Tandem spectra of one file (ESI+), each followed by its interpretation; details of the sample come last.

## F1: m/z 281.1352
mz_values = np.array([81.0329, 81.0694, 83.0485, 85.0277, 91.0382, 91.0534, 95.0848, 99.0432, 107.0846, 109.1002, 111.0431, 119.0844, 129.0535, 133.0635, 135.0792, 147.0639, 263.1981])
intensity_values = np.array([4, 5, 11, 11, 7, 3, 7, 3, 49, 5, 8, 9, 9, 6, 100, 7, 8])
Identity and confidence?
The ion is C15H21O5+. Observed at 4.5 min.
Peak formulas, by exact mass: 147.0639 = C6H11O4+; 135.0792 = C9H11O+; 133.0635 = C9H9O+; 129.0535 = C6H9O3+; 119.0844 = C9H11+; 111.0431 = C6H7O2+; 109.1002 = C8H13+; 107.0846 = C8H11+; 95.0848 = C7H11+; 91.0382 = C3H7O3+; 85.0277 = C4H5O2+; 83.0485 = C5H7O+; 81.0694 = C6H9+; 81.0329 = C5H5O+
Candidates for C15H22O6 [M+H-H2O]+, with the chance of each: 9% Cc1ccc(C2OC(CO)C(O)C(C(O)CO)O2)cc1C; 5% Cc1ccc(C2OCC(O)C(C(O)C(O)CO)O2)c(C)c1; 86% something else

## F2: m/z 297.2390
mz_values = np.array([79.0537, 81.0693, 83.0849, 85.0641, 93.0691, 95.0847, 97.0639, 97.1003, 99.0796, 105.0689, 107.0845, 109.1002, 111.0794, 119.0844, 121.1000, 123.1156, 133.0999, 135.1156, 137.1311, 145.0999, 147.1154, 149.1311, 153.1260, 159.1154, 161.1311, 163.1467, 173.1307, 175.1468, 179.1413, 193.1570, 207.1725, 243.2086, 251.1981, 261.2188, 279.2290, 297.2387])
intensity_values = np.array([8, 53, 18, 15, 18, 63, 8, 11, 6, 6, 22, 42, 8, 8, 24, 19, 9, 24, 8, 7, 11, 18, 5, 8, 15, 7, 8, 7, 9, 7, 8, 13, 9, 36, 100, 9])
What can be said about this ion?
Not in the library, but it fragments like 8-hydroxy-8-(3-octyloxiran-2-yl)octanoic acid (CCCCCCCCC1OC1C(O)CCCCCCC(=O)O) offset by -18.0106 = -H2O. 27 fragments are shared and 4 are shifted. That gives C18H33O3+. Probably water lost: an anhydro form, or an in-source dehydration ion of the same compound; the site is not known. The formula is firmer than the structure. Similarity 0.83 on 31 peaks. Observed at 4.5 min.
Peak formulas, by exact mass: 297.2387 = C18H33O3+ (precursor); 279.2290 = C18H31O2+; 261.2188 = C18H29O+; 243.2086 = C18H27+; 163.1467 = C12H19+; 161.1311 = C12H17+; 159.1154 = C12H15+; 149.1311 = C11H17+; 147.1154 = C11H15+; 145.0999 = C11H13+; 137.1311 = C10H17+; 135.1156 = C10H15+; 123.1156 = C9H15+; 121.1000 = C9H13+; 119.0844 = C9H11+; 111.0794 = C7H11O+; 109.1002 = C8H13+; 107.0845 = C8H11+; 105.0689 = C8H9+; 97.1003 = C7H13+; 97.0639 = C6H9O+; 95.0847 = C7H11+; 93.0691 = C7H9+; 85.0641 = C5H9O+; 83.0849 = C6H11+; 81.0693 = C6H9+; 79.0537 = C6H7+

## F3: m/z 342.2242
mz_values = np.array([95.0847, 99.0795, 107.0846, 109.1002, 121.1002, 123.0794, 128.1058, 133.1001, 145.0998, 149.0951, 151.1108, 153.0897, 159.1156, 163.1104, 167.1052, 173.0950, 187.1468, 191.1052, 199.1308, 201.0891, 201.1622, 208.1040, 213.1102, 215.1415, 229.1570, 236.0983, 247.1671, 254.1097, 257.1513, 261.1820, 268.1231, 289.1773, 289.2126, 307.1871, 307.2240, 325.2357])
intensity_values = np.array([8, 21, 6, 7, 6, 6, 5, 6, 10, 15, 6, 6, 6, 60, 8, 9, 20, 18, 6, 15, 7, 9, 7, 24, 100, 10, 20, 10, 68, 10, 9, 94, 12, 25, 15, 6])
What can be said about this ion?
Ion C18H32NO5+, likely [M+NH4]+ of C18H28O5; structure open. Observed at 4.4 min.
Peak formulas, by exact mass: 307.1871 = C18H27O4+; 289.1773 = C18H25O3+; 261.1820 = C17H25O2+; 257.1513 = C17H21O2+; 247.1671 = C16H23O2+; 229.1570 = C16H21O+; 215.1415 = C15H19O+; 213.1102 = C11H17O4+; 201.1622 = C15H21+; 199.1308 = C11H19O3+; 187.1468 = C14H19+; 173.0950 = C12H13O+; 167.1052 = C10H15O2+; 163.1104 = C11H15O+; 159.1156 = C12H15+; 153.0897 = C9H13O2+; 151.1108 = C10H15O+; 149.0951 = C10H13O+; 145.0998 = C11H13+; 133.1001 = C10H13+; 123.0794 = C8H11O+; 121.1002 = C9H13+; 109.1002 = C8H13+; 107.0846 = C8H11+; 99.0795 = C6H11O+; 95.0847 = C7H11+
Candidates for C18H28O5 [M+NH4]+, with the chance of each: 12% CC=C(C)C1CC=C(C)C(O)CC(=O)CC(OC)C(C)C(=O)O1; 88% something else

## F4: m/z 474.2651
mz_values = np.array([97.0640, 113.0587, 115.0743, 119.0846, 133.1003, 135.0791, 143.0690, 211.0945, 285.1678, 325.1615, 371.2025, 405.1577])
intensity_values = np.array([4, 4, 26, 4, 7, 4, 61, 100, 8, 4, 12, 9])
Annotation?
Ion C23H40NO9+, likely [M+NH4]+ of C23H36O9; structure open. Observed at 4.7 min.
Peak formulas, by exact mass: 371.2025 = C19H31O7+; 325.1615 = C17H25O6+; 285.1678 = C15H25O5+; 211.0945 = C11H15O4+; 143.0690 = C7H11O3+; 133.1003 = C10H13+; 119.0846 = C9H11+; 115.0743 = C6H11O2+; 97.0640 = C6H9O+

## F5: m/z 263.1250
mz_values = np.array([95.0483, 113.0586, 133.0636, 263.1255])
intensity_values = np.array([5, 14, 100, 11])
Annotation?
The ion is C15H19O4+. Likely class: Benzene and substituted derivatives. Observed at 4.8 min.
Peak formulas, by exact mass: 263.1255 = C15H19O4+ (precursor); 133.0636 = C9H9O+; 113.0586 = C6H9O2+; 95.0483 = C6H7O+

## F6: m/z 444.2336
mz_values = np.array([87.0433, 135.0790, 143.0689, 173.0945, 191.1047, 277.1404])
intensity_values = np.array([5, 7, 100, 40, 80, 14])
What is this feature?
The ion is C25H34NO6+. Observed at 4.8 min.
Peak formulas, by exact mass: 277.1404 = C16H21O4+; 191.1047 = C12H15O2+; 173.0945 = C12H13O+; 143.0689 = C7H11O3+; 135.0790 = C9H11O+; 87.0433 = C4H7O2+

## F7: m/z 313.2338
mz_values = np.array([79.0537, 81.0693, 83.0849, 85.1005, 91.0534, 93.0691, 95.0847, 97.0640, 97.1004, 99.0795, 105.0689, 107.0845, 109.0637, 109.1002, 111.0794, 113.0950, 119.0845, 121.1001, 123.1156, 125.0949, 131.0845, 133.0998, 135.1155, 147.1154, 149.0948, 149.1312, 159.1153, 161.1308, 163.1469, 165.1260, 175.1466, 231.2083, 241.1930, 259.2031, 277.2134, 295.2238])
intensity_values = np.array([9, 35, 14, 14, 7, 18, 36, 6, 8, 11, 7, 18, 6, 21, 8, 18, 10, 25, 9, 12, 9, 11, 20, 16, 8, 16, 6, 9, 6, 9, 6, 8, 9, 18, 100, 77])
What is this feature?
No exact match. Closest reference: FA 18:2;O3 ([M+H-H2O]+ 311.2217), shifted by +2.0157 (+H2). 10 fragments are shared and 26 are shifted. Ion formula C18H33O4+. Reads as two more hydrogens (a reduced form). The link is tentative. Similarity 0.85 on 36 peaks. Observed at 4.7 min.
Peak formulas, by exact mass: 295.2238 = C18H31O3+; 277.2134 = C18H29O2+; 259.2031 = C18H27O+; 241.1930 = C18H25+; 231.2083 = C17H27+; 165.1260 = C11H17O+; 163.1469 = C12H19+; 161.1308 = C12H17+; 159.1153 = C12H15+; 149.1312 = C11H17+; 149.0948 = C10H13O+; 147.1154 = C11H15+; 135.1155 = C10H15+; 133.0998 = C10H13+; 131.0845 = C10H11+; 125.0949 = C8H13O+; 123.1156 = C9H15+; 121.1001 = C9H13+; 119.0845 = C9H11+; 113.0950 = C7H13O+; 111.0794 = C7H11O+; 109.1002 = C8H13+; 109.0637 = C7H9O+; 107.0845 = C8H11+; 105.0689 = C8H9+; 99.0795 = C6H11O+; 97.1004 = C7H13+; 97.0640 = C6H9O+; 95.0847 = C7H11+; 93.0691 = C7H9+; 91.0534 = C7H7+; 85.1005 = C6H13+; 83.0849 = C6H11+; 81.0693 = C6H9+; 79.0537 = C6H7+

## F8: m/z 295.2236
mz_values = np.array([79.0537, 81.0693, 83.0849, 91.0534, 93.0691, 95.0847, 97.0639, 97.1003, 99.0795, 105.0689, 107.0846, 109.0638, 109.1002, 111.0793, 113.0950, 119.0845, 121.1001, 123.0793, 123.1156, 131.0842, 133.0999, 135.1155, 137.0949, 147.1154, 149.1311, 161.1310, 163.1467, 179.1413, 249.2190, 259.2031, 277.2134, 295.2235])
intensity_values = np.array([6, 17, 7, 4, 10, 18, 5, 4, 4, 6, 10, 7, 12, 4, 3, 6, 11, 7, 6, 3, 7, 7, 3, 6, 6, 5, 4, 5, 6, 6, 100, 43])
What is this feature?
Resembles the [M+H-2H2O]+ spectrum of FA 18:2;O3 (m/z 293.2111); the precursor differs by +H2. 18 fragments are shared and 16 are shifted. Ion formula C18H31O3+. Suggests two more hydrogens (a reduced form). The formula is firmer than the structure. Co-elutes with F7, which gives this ion as a fragment: possibly formed in the source. Observed at 4.7 min.
Peak formulas, by exact mass: 295.2235 = C18H31O3+ (precursor); 277.2134 = C18H29O2+; 259.2031 = C18H27O+; 249.2190 = C17H29O+; 163.1467 = C12H19+; 161.1310 = C12H17+; 149.1311 = C11H17+; 147.1154 = C11H15+; 137.0949 = C9H13O+; 135.1155 = C10H15+; 133.0999 = C10H13+; 131.0842 = C10H11+; 123.1156 = C9H15+; 123.0793 = C8H11O+; 121.1001 = C9H13+; 119.0845 = C9H11+; 111.0793 = C7H11O+; 109.1002 = C8H13+; 109.0638 = C7H9O+; 107.0846 = C8H11+; 105.0689 = C8H9+; 99.0795 = C6H11O+; 97.1003 = C7H13+; 97.0639 = C6H9O+; 95.0847 = C7H11+; 93.0691 = C7H9+; 91.0534 = C7H7+; 83.0849 = C6H11+; 81.0693 = C6H9+; 79.0537 = C6H7+

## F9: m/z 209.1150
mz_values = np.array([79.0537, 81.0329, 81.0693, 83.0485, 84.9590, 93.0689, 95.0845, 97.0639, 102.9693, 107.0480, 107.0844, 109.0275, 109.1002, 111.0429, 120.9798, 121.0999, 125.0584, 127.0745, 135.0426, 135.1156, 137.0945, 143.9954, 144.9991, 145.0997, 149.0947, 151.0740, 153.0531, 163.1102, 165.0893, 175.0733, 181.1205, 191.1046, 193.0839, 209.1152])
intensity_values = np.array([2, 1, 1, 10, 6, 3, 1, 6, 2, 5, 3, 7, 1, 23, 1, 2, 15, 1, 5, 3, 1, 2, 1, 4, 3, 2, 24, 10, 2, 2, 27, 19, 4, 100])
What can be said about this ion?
The ion is C12H17O3+. Observed at 4.9 min.
Peak formulas, by exact mass: 209.1152 = C12H17O3+ (precursor); 193.0839 = C11H13O3+; 191.1046 = C12H15O2+; 181.1205 = C11H17O2+; 175.0733 = C11H11O2+; 165.0893 = C10H13O2+; 163.1102 = C11H15O+; 153.0531 = C8H9O3+; 151.0740 = C9H11O2+; 149.0947 = C10H13O+; 145.0997 = C11H13+; 137.0945 = C9H13O+; 135.1156 = C10H15+; 135.0426 = C8H7O2+; 127.0745 = C7H11O2+; 125.0584 = C7H9O2+; 121.0999 = C9H13+; 111.0429 = C6H7O2+; 109.1002 = C8H13+; 109.0275 = C6H5O2+; 107.0844 = C8H11+; 107.0480 = C7H7O+; 97.0639 = C6H9O+; 95.0845 = C7H11+; 93.0689 = C7H9+; 83.0485 = C5H7O+; 81.0693 = C6H9+; 81.0329 = C5H5O+; 79.0537 = C6H7+

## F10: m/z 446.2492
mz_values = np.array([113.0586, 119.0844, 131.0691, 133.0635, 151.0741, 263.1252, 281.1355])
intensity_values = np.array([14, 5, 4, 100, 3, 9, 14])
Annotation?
The ion is C25H36NO6+. Observed at 4.8 min.
Peak formulas, by exact mass: 281.1355 = C15H21O5+; 263.1252 = C15H19O4+; 133.0635 = C9H9O+; 131.0691 = C6H11O3+; 119.0844 = C9H11+; 113.0586 = C6H9O2+

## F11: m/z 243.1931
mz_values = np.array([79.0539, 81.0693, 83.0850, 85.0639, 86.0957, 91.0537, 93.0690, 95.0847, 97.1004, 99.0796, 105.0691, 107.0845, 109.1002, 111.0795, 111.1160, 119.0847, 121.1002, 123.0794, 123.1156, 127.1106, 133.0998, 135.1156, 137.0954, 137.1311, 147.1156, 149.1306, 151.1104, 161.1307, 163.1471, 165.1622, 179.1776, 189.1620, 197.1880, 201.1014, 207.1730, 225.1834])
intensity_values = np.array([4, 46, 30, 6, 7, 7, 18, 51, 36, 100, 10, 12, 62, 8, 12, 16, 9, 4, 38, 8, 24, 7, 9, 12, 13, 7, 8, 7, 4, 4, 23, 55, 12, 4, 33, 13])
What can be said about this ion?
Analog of 12-Hydroxy lauric acid (O=C(O)CCCCCCCCCCCO); mass difference +26.0157, +C2H2. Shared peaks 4, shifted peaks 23. That gives C14H26O3 ([M+H]+). The link is tentative. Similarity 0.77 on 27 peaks. Observed at 4.6 min.
Peak formulas, by exact mass: 225.1834 = C14H25O2+; 207.1730 = C14H23O+; 189.1620 = C14H21+; 165.1622 = C12H21+; 163.1471 = C12H19+; 161.1307 = C12H17+; 149.1306 = C11H17+; 147.1156 = C11H15+; 137.1311 = C10H17+; 133.0998 = C10H13+; 123.1156 = C9H15+; 123.0794 = C8H11O+; 121.1002 = C9H13+; 119.0847 = C9H11+; 111.1160 = C8H15+; 111.0795 = C7H11O+; 109.1002 = C8H13+; 107.0845 = C8H11+; 105.0691 = C8H9+; 99.0796 = C6H11O+; 97.1004 = C7H13+; 95.0847 = C7H11+; 93.0690 = C7H9+; 85.0639 = C5H9O+; 83.0850 = C6H11+; 81.0693 = C6H9+; 79.0539 = C6H7+

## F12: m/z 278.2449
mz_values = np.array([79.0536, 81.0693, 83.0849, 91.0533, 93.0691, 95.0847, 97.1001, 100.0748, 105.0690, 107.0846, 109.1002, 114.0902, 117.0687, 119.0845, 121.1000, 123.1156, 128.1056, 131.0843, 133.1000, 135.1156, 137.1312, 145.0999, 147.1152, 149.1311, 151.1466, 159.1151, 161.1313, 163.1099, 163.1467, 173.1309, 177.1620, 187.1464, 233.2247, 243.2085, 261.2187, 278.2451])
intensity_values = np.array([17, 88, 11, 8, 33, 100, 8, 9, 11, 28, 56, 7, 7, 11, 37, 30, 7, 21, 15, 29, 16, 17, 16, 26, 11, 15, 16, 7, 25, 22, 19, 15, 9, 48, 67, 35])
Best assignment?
The ion is C18H32NO+. Observed at 4.6 min.
Peak formulas, by exact mass: 278.2451 = C18H32NO+ (precursor); 261.2187 = C18H29O+; 243.2085 = C18H27+; 233.2247 = C17H29+; 177.1620 = C13H21+; 163.1467 = C12H19+; 163.1099 = C11H15O+; 161.1313 = C12H17+; 151.1466 = C11H19+; 149.1311 = C11H17+; 147.1152 = C11H15+; 145.0999 = C11H13+; 137.1312 = C10H17+; 135.1156 = C10H15+; 133.1000 = C10H13+; 131.0843 = C10H11+; 128.1056 = C7H14NO+; 123.1156 = C9H15+; 121.1000 = C9H13+; 119.0845 = C9H11+; 117.0687 = C9H9+; 114.0902 = C6H12NO+; 109.1002 = C8H13+; 107.0846 = C8H11+; 105.0690 = C8H9+; 100.0748 = C5H10NO+; 97.1001 = C7H13+; 95.0847 = C7H11+; 93.0691 = C7H9+; 91.0533 = C7H7+; 83.0849 = C6H11+; 81.0693 = C6H9+; 79.0536 = C6H7+

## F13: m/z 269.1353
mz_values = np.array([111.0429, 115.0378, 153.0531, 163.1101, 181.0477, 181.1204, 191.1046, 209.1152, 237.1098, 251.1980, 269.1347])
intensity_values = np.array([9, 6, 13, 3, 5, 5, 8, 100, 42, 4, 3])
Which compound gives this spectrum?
The ion is C14H21O5+. Observed at 4.9 min.
Peak formulas, by exact mass: 269.1347 = C14H21O5+ (precursor); 237.1098 = C13H17O4+; 209.1152 = C12H17O3+; 191.1046 = C12H15O2+; 181.1204 = C11H17O2+; 181.0477 = C9H9O4+; 153.0531 = C8H9O3+; 115.0378 = C5H7O3+; 111.0429 = C6H7O2+

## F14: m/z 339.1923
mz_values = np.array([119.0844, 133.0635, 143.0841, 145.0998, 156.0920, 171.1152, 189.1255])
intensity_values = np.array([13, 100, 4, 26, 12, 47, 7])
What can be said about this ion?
The ion is C22H27O3+. Likely class: Benzene and substituted derivatives. Observed at 4.6 min.
Peak formulas, by exact mass: 189.1255 = C13H17O+; 171.1152 = C13H15+; 156.0920 = C12H12+•; 145.0998 = C11H13+; 143.0841 = C11H11+; 133.0635 = C9H9O+; 119.0844 = C9H11+

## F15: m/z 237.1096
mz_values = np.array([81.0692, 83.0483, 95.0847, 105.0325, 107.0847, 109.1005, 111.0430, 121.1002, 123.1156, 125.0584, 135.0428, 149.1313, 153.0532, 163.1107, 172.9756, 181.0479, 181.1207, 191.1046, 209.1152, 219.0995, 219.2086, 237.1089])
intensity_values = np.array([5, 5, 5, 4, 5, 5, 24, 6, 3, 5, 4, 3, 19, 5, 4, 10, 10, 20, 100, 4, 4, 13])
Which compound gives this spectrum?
The ion is C13H17O4+. Observed at 4.9 min.
Peak formulas, by exact mass: 237.1089 = C13H17O4+ (precursor); 209.1152 = C12H17O3+; 191.1046 = C12H15O2+; 181.1207 = C11H17O2+; 181.0479 = C9H9O4+; 163.1107 = C11H15O+; 153.0532 = C8H9O3+; 125.0584 = C7H9O2+; 121.1002 = C9H13+; 111.0430 = C6H7O2+; 109.1005 = C8H13+; 107.0847 = C8H11+; 105.0325 = C7H5O+; 95.0847 = C7H11+; 83.0483 = C5H7O+; 81.0692 = C6H9+

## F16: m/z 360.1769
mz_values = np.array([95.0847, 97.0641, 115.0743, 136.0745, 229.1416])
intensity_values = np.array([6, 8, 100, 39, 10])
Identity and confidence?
Ion formula probably C20H26NO5+. Observed at 4.7 min.
Peak formulas, by exact mass: 229.1416 = C12H21O4+; 136.0745 = C8H10NO+; 115.0743 = C6H11O2+; 97.0641 = C6H9O+; 95.0847 = C7H11+

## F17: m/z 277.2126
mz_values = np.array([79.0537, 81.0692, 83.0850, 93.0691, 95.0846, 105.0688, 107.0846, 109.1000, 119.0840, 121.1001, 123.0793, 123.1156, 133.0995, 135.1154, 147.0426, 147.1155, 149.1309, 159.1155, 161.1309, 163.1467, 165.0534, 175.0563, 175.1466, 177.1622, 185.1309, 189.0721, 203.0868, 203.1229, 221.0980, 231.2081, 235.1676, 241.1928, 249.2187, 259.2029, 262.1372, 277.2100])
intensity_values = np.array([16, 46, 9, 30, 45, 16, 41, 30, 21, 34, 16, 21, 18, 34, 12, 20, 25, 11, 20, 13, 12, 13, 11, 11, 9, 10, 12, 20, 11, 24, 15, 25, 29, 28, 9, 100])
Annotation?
The ion is C18H29O2+. Possibly formed in the source. Observed at 4.9 min.
Peak formulas, by exact mass: 259.2029 = C18H27O+; 249.2187 = C17H29O+; 241.1928 = C18H25+; 235.1676 = C15H23O2+; 231.2081 = C17H27+; 177.1622 = C13H21+; 175.1466 = C13H19+; 163.1467 = C12H19+; 161.1309 = C12H17+; 159.1155 = C12H15+; 149.1309 = C11H17+; 147.1155 = C11H15+; 135.1154 = C10H15+; 133.0995 = C10H13+; 123.1156 = C9H15+; 123.0793 = C8H11O+; 121.1001 = C9H13+; 119.0840 = C9H11+; 109.1000 = C8H13+; 107.0846 = C8H11+; 105.0688 = C8H9+; 95.0846 = C7H11+; 93.0691 = C7H9+; 83.0850 = C6H11+; 81.0692 = C6H9+; 79.0537 = C6H7+

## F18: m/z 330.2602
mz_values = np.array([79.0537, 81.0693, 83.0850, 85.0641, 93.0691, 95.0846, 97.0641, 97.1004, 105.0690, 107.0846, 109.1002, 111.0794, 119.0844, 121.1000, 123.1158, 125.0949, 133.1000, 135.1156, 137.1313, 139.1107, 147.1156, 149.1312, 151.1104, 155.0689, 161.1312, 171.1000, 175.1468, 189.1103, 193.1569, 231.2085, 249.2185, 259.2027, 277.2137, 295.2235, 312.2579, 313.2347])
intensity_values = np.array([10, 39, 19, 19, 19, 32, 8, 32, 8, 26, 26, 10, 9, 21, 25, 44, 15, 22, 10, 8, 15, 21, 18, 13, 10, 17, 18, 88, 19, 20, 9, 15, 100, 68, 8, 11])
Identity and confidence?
The ion is C18H36NO4+. Observed at 4.5 min.
Peak formulas, by exact mass: 313.2347 = C18H33O4+; 295.2235 = C18H31O3+; 277.2137 = C18H29O2+; 259.2027 = C18H27O+; 249.2185 = C17H29O+; 231.2085 = C17H27+; 189.1103 = C9H17O4+; 175.1468 = C13H19+; 171.1000 = C9H15O3+; 161.1312 = C12H17+; 155.0689 = C8H11O3+; 151.1104 = C10H15O+; 149.1312 = C11H17+; 147.1156 = C11H15+; 139.1107 = C9H15O+; 137.1313 = C10H17+; 135.1156 = C10H15+; 133.1000 = C10H13+; 125.0949 = C8H13O+; 123.1158 = C9H15+; 121.1000 = C9H13+; 119.0844 = C9H11+; 111.0794 = C7H11O+; 109.1002 = C8H13+; 107.0846 = C8H11+; 105.0690 = C8H9+; 97.1004 = C7H13+; 97.0641 = C6H9O+; 95.0846 = C7H11+; 93.0691 = C7H9+; 85.0641 = C5H9O+; 83.0850 = C6H11+; 81.0693 = C6H9+; 79.0537 = C6H7+

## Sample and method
Organism or sample type: Homo sapiens
Mass spectrometer: Q Exactive
Study design: Extracts of about 1000 human tooth powders were profiled by LC-MS/MS. Most teeth were sorted by colour scale, and some were stained with coffee, tea, wine or tobacco extract and compared with stain controls.
Method: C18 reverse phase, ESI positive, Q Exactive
Extract: methanol-water (1:1)
Material: tooth powder
Clinical group: no disease reported
Dataset: phase2 1000 teeth
